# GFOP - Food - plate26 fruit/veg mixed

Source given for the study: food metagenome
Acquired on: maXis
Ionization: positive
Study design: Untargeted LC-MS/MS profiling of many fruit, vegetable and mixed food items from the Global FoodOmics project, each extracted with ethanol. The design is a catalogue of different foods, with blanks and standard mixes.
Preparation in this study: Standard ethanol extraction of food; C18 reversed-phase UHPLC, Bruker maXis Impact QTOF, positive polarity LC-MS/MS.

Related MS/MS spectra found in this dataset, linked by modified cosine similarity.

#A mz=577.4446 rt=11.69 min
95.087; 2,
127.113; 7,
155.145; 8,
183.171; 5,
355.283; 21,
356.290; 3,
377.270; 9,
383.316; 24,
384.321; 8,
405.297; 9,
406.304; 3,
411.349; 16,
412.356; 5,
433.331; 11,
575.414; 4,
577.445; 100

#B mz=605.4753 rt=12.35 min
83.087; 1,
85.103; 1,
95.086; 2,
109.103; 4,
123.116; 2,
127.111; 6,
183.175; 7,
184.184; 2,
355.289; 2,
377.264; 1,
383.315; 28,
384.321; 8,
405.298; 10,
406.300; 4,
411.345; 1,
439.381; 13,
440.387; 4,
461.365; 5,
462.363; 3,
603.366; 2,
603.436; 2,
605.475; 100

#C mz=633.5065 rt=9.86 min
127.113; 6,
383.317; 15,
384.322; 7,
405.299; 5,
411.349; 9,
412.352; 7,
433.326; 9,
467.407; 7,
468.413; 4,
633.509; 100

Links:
C - A: 56.062 (+C4H8)
B - A: 28.031 (+C2H4)

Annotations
A: C33H62NaO6+; most likely C33H62O6 as [M+Na]+. No structure assigned. Likely class: Glycerolipids.
C: C37H70NaO6+; most likely C37H70O6 as [M+Na]+. No structure assigned. Likely class: Glycerolipids.
B: Fragment formulas: 439.381 C27H51O4+, 405.298 C23H42NaO4+. C35H66NaO6+; most likely C35H66O6 as [M+Na]+. No structure assigned. Likely class: Glycerolipids.
